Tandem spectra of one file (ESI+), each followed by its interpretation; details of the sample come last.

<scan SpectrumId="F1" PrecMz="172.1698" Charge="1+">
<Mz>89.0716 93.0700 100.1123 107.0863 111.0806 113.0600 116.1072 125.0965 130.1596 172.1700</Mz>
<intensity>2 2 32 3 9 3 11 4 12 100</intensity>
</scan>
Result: Likely formula C10H21NO ([M+H]+, ion C10H22NO+). It comes off at 4.4 min.
Peak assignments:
  93.0700 = C7H9+ (loss of C3H13NO)
  100.1123 = C6H14N+ (loss of C4H8O)
  116.1072 = C6H14NO+ (loss of C4H8)
  130.1596 = C8H20N+ (loss of C2H2O)
  172.1700 = precursor
Structure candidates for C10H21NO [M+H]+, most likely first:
  N,N-Dibutylacetamide, CCCCN(CCCC)C(C)=O 0.37
  N-octylacetamide, CCCCCCCCNC(C)=O 0.09
  something else 0.54

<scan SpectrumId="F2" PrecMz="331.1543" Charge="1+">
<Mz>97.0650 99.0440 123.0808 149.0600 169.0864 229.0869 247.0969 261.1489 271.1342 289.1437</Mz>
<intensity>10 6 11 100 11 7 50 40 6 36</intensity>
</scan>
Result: Ion formula C19H23O5+; adduct and structure open. It comes off at 4.4 min.
Peak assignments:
  97.0650 = C6H9O+
  99.0440 = C5H7O2+
  149.0600 = C9H9O2+
  169.0864 = C9H13O3+
  229.0869 = C14H13O3+
  247.0969 = C14H15O4+ (loss of C5H8O)
  261.1489 = C16H21O3+ (loss of C3H2O2)
  271.1342 = C17H19O3+ (loss of C2H4O2)
  289.1437 = C17H21O4+ (loss of C2H2O)

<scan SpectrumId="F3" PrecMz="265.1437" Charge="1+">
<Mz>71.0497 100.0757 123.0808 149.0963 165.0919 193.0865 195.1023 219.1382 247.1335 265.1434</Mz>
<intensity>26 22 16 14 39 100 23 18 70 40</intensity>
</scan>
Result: Ion formula C15H21O4+; adduct and structure open. It comes off at 4.5 min.
Peak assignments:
  71.0497 = C4H7O+
  149.0963 = C10H13O+
  165.0919 = C10H13O2+
  193.0865 = C11H13O3+ (loss of C4H8O)
  195.1023 = C11H15O3+ (loss of C4H6O)
  219.1382 = C14H19O2+ (loss of CH2O2)
  247.1335 = C15H19O3+ (loss of H2O)
  265.1434 = precursor

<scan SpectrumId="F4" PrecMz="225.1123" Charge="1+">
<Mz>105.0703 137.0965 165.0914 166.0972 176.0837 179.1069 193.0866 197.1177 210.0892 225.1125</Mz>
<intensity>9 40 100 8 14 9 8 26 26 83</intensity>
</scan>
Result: Ion formula C12H17O4+; adduct and structure open. It comes off at 4.5 min.
Peak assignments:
  105.0703 = C8H9+
  137.0965 = C9H13O+ (loss of C3H4O3)
  165.0914 = C10H13O2+ (loss of C2H4O2)
  176.0837 = C11H12O2+•
  179.1069 = C11H15O2+ (loss of CH2O2)
  193.0866 = C11H13O3+ (loss of CH4O)
  197.1177 = C11H17O3+ (loss of CO)
  210.0892 = C11H14O4+•
  225.1125 = precursor

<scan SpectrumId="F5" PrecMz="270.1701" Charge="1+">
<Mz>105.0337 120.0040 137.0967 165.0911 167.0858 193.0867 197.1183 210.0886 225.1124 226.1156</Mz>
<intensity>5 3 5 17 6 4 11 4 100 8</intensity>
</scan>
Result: Tentative composition C14H24NO4+. This ion alone may not settle the call. It comes off at 4.6 min.
Peak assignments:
  105.0337 = C7H5O+
  137.0967 = C9H13O+
  165.0911 = C10H13O2+
  167.0858 = C13H11+
  197.1183 = C11H17O3+ (loss of C3H7NO)
  225.1124 = C12H17O4+ (loss of C2H7N)

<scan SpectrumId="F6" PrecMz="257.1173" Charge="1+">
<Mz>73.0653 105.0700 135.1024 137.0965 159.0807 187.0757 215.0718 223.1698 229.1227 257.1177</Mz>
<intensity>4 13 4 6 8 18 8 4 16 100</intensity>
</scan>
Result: Ion formula C16H17O3+; adduct and structure open. It comes off at 4.7 min.
Peak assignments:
  73.0653 = C4H9O+
  105.0700 = C8H9+
  137.0965 = C9H13O+
  159.0807 = C11H11O+ (loss of C5H6O2)
  187.0757 = C12H11O2+ (loss of C4H6O)
  215.0718 = C13H11O3+ (loss of C3H6)
  229.1227 = C15H17O2+ (loss of CO)
  257.1177 = precursor

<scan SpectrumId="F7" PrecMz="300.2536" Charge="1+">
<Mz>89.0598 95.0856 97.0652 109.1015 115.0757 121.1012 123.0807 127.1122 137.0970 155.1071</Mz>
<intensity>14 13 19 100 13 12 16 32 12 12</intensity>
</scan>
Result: Likely formula C17H30O3 ([M+NH4]+, ion C17H34NO3+). It comes off at 4.8 min.
Peak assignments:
  95.0856 = C7H11+
  97.0652 = C6H9O+
  109.1015 = C8H13+
  115.0757 = C6H11O2+
  121.1012 = C9H13+
  127.1122 = C8H15O+
  137.0970 = C9H13O+
  155.1071 = C9H15O2+

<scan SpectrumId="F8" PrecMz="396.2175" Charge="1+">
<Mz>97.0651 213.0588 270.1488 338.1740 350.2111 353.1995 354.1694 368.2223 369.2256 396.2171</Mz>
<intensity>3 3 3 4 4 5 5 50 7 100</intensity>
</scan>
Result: Ion formula C24H30NO4+; adduct and structure open. It comes off at 4.8 min.
Peak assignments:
  97.0651 = C6H9O+
  270.1488 = C17H20NO2+
  350.2111 = C23H28NO2+ (loss of CH2O2)
  353.1995 = C22H27NO3+•
  354.1694 = C21H24NO4+ (loss of C3H6)
  368.2223 = C23H30NO3+ (loss of CO)
  396.2171 = precursor

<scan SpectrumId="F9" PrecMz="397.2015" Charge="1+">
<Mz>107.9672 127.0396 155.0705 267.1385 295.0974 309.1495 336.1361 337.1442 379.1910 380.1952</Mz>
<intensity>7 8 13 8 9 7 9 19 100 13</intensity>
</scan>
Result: Tentative composition C24H29O5+. It comes off at 5.0 min.
Peak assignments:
  127.0396 = C6H7O3+
  155.0705 = C8H11O3+
  267.1385 = C18H19O2+
  295.0974 = C18H15O4+
  309.1495 = C20H21O3+ (loss of C4H8O2)
  337.1442 = C21H21O4+ (loss of C3H8O)
  379.1910 = C24H27O4+ (loss of H2O)

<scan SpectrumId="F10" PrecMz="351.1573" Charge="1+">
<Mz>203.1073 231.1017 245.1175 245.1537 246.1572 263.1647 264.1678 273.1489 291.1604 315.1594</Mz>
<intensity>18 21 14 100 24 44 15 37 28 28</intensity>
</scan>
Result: Likely formula C20H24O4 ([M+Na]+, ion C20H24NaO4+). This ion alone may not settle the call. It comes off at 5.0 min.
Peak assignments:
  203.1073 = C13H15O2+
  231.1017 = C14H15O3+
  245.1175 = C15H17O3+
  245.1537 = C16H21O2+
  263.1647 = C16H23O3+ (loss of C4HNaO)
  273.1489 = C17H21O3+ (loss of C3H3NaO)
  291.1604 = C17H23O4+ (loss of C3HNa)
  315.1594 = C19H23O4+ (loss of CHNa)

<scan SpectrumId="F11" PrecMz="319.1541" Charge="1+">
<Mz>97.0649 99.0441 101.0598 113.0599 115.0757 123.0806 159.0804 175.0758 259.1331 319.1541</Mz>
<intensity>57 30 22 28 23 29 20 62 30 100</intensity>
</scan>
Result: Ion formula C18H23O5+; adduct and structure open. It comes off at 5.0 min.
Peak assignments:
  97.0649 = C6H9O+
  99.0441 = C5H7O2+
  101.0598 = C5H9O2+
  113.0599 = C6H9O2+
  115.0757 = C6H11O2+
  159.0804 = C11H11O+
  175.0758 = C11H11O2+
  259.1331 = C16H19O3+ (loss of C2H4O2)
  319.1541 = precursor
Structure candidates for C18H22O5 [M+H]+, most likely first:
  COc1cccc(C2C(C(C)=O)C(=O)CC(C)(O)C2C(C)=O)c1 0.29
  COc1ccc(C2C(C(C)=O)=C(O)CC(C)(O)C2C(C)=O)cc1 0.04
  something else 0.67

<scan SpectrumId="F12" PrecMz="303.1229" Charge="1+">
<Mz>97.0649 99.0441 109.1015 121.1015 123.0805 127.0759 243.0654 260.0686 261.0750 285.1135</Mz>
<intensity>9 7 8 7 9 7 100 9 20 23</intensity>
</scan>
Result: Ion formula C17H19O5+; adduct and structure open. It comes off at 5.0 min.
Peak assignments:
  97.0649 = C6H9O+
  99.0441 = C5H7O2+
  109.1015 = C8H13+
  121.1015 = C9H13+
  127.0759 = C7H11O2+
  243.0654 = C14H11O4+ (loss of C3H8O)
  261.0750 = C14H13O5+ (loss of C3H6)
  285.1135 = C17H17O4+ (loss of H2O)

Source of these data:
Species: Homo sapiens
Instrument: Q Exactive
Method: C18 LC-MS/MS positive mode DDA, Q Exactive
Treatment: peroxymonosulfate bleaching
Material: tooth crown (enamel and dentin)
Dataset: phase 3 300 human teeth samples
